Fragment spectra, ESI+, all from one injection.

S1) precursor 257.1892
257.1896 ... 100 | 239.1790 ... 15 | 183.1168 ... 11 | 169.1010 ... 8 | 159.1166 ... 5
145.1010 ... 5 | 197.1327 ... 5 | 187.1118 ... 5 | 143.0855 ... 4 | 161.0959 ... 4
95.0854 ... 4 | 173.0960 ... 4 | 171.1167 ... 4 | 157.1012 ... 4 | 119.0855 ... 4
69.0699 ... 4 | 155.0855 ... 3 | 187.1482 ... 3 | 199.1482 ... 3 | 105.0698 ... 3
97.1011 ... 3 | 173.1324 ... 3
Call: Ion formula C18H25O+; adduct and structure open. Confidence 0.99. RT 25.1 min.
Assigned peaks: m/z 69.0699 C5H9+ loss of C13H16O | m/z 95.0854 C7H11+ loss of C11H14O | m/z 97.1011 C7H13+ loss of C11H12O | m/z 105.0698 C8H9+ loss of C10H16O | m/z 119.0855 C9H11+ loss of C9H14O | m/z 143.0855 C11H11+ loss of C7H14O | m/z 145.1010 C11H13+ loss of C7H12O | m/z 155.0855 C12H11+ loss of C6H14O | m/z 157.1012 C12H13+ loss of C6H12O | m/z 159.1166 C12H15+ loss of C6H10O | m/z 161.0959 C11H13O+ loss of C7H12 | m/z 169.1010 C13H13+ loss of C5H12O | m/z 171.1167 C13H15+ loss of C5H10O | m/z 173.0960 C12H13O+ loss of C6H12 | m/z 173.1324 C13H17+ loss of C5H8O | m/z 183.1168 C14H15+ loss of C4H10O | m/z 187.1118 C13H15O+ loss of C5H10 | m/z 187.1482 C14H19+ loss of C4H6O | m/z 197.1327 C15H17+ loss of C3H8O | m/z 199.1482 C15H19+ loss of C3H6O | m/z 239.1790 C18H23+ loss of H2O | m/z 257.1896 precursor

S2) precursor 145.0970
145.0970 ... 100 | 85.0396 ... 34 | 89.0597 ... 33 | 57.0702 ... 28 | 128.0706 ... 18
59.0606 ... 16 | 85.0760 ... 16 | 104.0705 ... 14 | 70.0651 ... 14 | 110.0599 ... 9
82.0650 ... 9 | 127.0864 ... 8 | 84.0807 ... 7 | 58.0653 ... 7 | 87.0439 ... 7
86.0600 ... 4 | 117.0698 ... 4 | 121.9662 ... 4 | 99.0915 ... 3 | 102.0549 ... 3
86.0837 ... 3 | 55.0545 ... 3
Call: Tentative composition C6H13N2O2+. Confidence 0.89. RT 25.9 min.
Assigned peaks: m/z 55.0545 C4H7+ loss of C2H6N2O2 | m/z 57.0702 C4H9+ loss of C2H4N2O2 | m/z 58.0653 C3H8N+ loss of C3H5NO2 | m/z 59.0606 C2H7N2+ loss of C4H6O2 | m/z 70.0651 C4H8N+ loss of C2H5NO2 | m/z 82.0650 C5H8N+ loss of CH5NO2 | m/z 84.0807 C5H10N+ loss of CH3NO2 | m/z 85.0396 C3H5N2O+ loss of C3H8O | m/z 85.0760 C4H9N2+ loss of C2H4O2 | m/z 86.0600 C4H8NO+ loss of C2H5NO | m/z 87.0439 C4H7O2+ loss of C2H6N2 | m/z 89.0597 C4H9O2+ loss of C2H4N2 | m/z 99.0915 C5H11N2+ loss of CH2O2 | m/z 102.0549 C4H8NO2+ loss of C2H5N | m/z 104.0705 C4H10NO2+ loss of C2H3N | m/z 110.0599 C6H8NO+ loss of H2O + NH3 | m/z 127.0864 C6H11N2O+ loss of H2O | m/z 128.0706 C6H10NO2+ loss of NH3 | m/z 145.0970 precursor

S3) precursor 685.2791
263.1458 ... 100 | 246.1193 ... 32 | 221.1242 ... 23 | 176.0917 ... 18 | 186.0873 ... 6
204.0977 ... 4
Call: No annotation. RT 26.1 min.

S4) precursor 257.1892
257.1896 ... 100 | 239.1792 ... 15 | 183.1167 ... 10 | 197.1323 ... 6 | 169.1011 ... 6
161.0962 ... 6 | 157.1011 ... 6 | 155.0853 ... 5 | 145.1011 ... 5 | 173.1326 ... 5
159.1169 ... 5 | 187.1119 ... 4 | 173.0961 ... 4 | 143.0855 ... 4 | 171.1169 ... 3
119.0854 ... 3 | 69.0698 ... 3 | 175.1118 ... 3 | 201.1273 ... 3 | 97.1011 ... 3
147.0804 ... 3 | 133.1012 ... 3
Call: Level 3: related to the [M+H-2H2O]+ ion of 12-Hydroxy lauric acid, O=C(O)CCCCCCCCCCCO, with +C6H4 (+76.0313 Da). 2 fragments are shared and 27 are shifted. That gives C18H25O+. The link is tentative. RT 27.8 min.
Assigned peaks: m/z 69.0698 C5H9+ loss of C13H16O | m/z 97.1011 C7H13+ loss of C11H12O | m/z 133.1012 C10H13+ loss of C8H12O | m/z 143.0855 C11H11+ loss of C7H14O | m/z 145.1011 C11H13+ loss of C7H12O | m/z 147.0804 C10H11O+ loss of C8H14 | m/z 155.0853 C12H11+ loss of C6H14O | m/z 157.1011 C12H13+ loss of C6H12O | m/z 159.1169 C12H15+ loss of C6H10O | m/z 161.0962 C11H13O+ loss of C7H12 | m/z 169.1011 C13H13+ loss of C5H12O | m/z 171.1169 C13H15+ loss of C5H10O | m/z 173.0961 C12H13O+ loss of C6H12 | m/z 173.1326 C13H17+ loss of C5H8O | m/z 175.1118 C12H15O+ loss of C6H10 | m/z 183.1167 C14H15+ loss of C4H10O | m/z 187.1119 C13H15O+ loss of C5H10 | m/z 197.1323 C15H17+ loss of C3H8O | m/z 201.1273 C14H17O+ loss of C4H8 | m/z 239.1792 C18H23+ loss of H2O | m/z 257.1896 precursor

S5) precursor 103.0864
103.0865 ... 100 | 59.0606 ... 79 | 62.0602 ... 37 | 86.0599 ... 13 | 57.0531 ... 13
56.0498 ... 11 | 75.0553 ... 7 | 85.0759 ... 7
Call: Ion formula C4H11N2O+; adduct and structure open. Confidence 0.96. RT 41.8 min.
Assigned peaks: m/z 56.0498 C3H6N+ loss of CH5NO | m/z 59.0606 C2H7N2+ loss of C2H4O | m/z 62.0602 C2H8NO+ loss of C2H3N | m/z 75.0553 C2H7N2O+ loss of C2H4 | m/z 85.0759 C4H9N2+ loss of H2O | m/z 86.0599 C4H8NO+ loss of NH3 | m/z 103.0865 precursor

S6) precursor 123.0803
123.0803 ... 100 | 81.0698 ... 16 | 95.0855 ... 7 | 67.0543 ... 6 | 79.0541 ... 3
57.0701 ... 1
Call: C8H11O+; most likely C8H10O as [M+H]+. No structure assigned. Likely class: Phenols. Confidence 0.94. RT 42.1 min.
Structure candidates for C8H10O [M+H]+, most likely first: 3,4-Xylenol, Cc1ccc(O)cc1C, p=0.06 | 2-Methylbenzyl alcohol, Cc1ccccc1CO, p=0.04 | 2,4-dimethylphenol, Cc1ccc(O)c(C)c1, p=0.04 | 4-Ethylphenol, CCc1ccc(O)cc1, p=0.04 | 2,6-Xylenol, Cc1cccc(C)c1O, p=0.04 | not listed, p=0.78
Assigned peaks: m/z 57.0701 C4H9+ loss of C4H2O | m/z 67.0543 C5H7+ loss of C3H4O | m/z 79.0541 C6H7+ loss of C2H4O | m/z 81.0698 C6H9+ loss of C2H2O | m/z 95.0855 C7H11+ loss of CO | m/z 123.0803 precursor

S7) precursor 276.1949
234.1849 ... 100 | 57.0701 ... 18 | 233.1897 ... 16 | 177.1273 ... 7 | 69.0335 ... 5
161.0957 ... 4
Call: Ion formula C17H26NO2+; adduct and structure open. Confidence 0.99. RT 42.1 min.
Assigned peaks: m/z 57.0701 C4H9+ | m/z 69.0335 C4H5O+ | m/z 161.0957 C11H13O+ loss of C6H13NO | m/z 177.1273 C12H17O+ loss of C5H9NO | m/z 233.1897 C16H25O+ loss of HNCO | m/z 234.1849 C15H24NO+ loss of C2H2O

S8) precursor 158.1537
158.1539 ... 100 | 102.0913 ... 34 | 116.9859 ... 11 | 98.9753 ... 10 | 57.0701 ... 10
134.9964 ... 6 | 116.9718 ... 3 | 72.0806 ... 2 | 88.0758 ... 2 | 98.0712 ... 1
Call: C9H20NO+; most likely C9H19NO as [M+H]+. No structure assigned. Confidence 0.95. RT 42.1 min.
Assigned peaks: m/z 57.0701 C4H9+ loss of C5H11NO | m/z 72.0806 C4H10N+ loss of C5H10O | m/z 88.0758 C4H10NO+ loss of C5H10 | m/z 102.0913 C5H12NO+ loss of C4H8 | m/z 158.1539 precursor

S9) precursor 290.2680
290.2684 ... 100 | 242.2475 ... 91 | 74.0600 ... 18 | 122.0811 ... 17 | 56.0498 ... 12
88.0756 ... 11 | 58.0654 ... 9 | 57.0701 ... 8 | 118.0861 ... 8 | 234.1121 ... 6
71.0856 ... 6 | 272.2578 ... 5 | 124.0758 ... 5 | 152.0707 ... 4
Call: C16H36NO3+; most likely C16H35NO3 as [M+H]+. No structure assigned. Confidence 0.90. RT 42.2 min.
Structure candidates for C16H35NO3 [M+H]+, most likely first: N,N-bis(2-hydroxyethyl)dodecan-1-amine oxide, CCCCCCCCCCCC[N+]([O-])(CCO)CCO, p=0.49 | not listed, p=0.51
Assigned peaks: m/z 56.0498 C3H6N+ | m/z 57.0701 C4H9+ | m/z 58.0654 C3H8N+ | m/z 71.0856 C5H11+ | m/z 74.0600 C3H8NO+ | m/z 88.0756 C4H10NO+ | m/z 118.0861 C5H12NO2+ loss of C11H24O | m/z 122.0811 C4H12NO3+ loss of C12H24 | m/z 242.2475 C15H32NO+ loss of CH4O2 | m/z 272.2578 C16H34NO2+ loss of H2O | m/z 290.2684 precursor

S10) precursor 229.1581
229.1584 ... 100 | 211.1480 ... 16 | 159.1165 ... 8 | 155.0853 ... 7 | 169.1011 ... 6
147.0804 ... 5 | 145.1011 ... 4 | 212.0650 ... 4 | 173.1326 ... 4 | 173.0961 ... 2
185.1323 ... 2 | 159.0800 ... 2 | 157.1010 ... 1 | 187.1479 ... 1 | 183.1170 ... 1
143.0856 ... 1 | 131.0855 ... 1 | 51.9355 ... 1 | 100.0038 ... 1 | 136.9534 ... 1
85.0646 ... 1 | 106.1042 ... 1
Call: Ion formula C16H21O+; adduct and structure open. Confidence 1.00. RT 42.4 min.
Assigned peaks: m/z 85.0646 C5H9O+ loss of C11H12 | m/z 131.0855 C10H11+ loss of C6H10O | m/z 143.0856 C11H11+ loss of C5H10O | m/z 145.1011 C11H13+ loss of C5H8O | m/z 147.0804 C10H11O+ loss of C6H10 | m/z 155.0853 C12H11+ loss of C4H10O | m/z 157.1010 C12H13+ loss of C4H8O | m/z 159.0800 C11H11O+ loss of C5H10 | m/z 159.1165 C12H15+ loss of C4H6O | m/z 169.1011 C13H13+ loss of C3H8O | m/z 173.0961 C12H13O+ loss of C4H8 | m/z 173.1326 C13H17+ loss of C3H4O | m/z 183.1170 C14H15+ loss of C2H6O | m/z 185.1323 C14H17+ loss of C2H4O | m/z 187.1479 C14H19+ loss of C2H2O | m/z 211.1480 C16H19+ loss of H2O | m/z 229.1584 precursor

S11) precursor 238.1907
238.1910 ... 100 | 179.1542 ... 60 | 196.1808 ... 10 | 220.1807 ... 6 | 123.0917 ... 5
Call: C13H24N3O+; most likely C13H23N3O as [M+H]+. No structure assigned. Confidence 0.99. RT 42.7 min.
Assigned peaks: m/z 123.0917 C7H11N2+ loss of C6H13NO | m/z 179.1542 C11H19N2+ loss of C2H5NO | m/z 196.1808 C11H22N3+ loss of C2H2O | m/z 220.1807 C13H22N3+ loss of H2O | m/z 238.1910 precursor

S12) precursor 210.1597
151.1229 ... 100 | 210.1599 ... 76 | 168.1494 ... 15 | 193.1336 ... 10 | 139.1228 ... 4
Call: C11H20N3O+; most likely C11H19N3O as [M+H]+. No structure assigned. Confidence 0.87. RT 42.9 min.
Assigned peaks: m/z 139.1228 C8H15N2+ loss of C3H5NO | m/z 151.1229 C9H15N2+ loss of C2H5NO | m/z 168.1494 C9H18N3+ loss of C2H2O | m/z 193.1336 C11H17N2O+ loss of NH3 | m/z 210.1599 precursor

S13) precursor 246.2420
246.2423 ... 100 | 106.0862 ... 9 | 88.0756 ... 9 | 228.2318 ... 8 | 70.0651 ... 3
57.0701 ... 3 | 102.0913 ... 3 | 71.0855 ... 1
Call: Ion formula C14H32NO2+; adduct and structure open. Confidence 1.00. RT 43.3 min.
Assigned peaks: m/z 57.0701 C4H9+ loss of C10H23NO2 | m/z 71.0855 C5H11+ loss of C9H21NO2 | m/z 228.2318 C14H30NO+ loss of H2O | m/z 246.2423 precursor

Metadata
Organism or sample type: Mus musculus
Acquired on: Thermo Exactive Plus Orbitrap
Material: bone marrow-derived macrophages
Time: 9 h
Genotype: wild type
Method: HILIC, positive mode
Treatment: cystine starvation plus LPS
Sample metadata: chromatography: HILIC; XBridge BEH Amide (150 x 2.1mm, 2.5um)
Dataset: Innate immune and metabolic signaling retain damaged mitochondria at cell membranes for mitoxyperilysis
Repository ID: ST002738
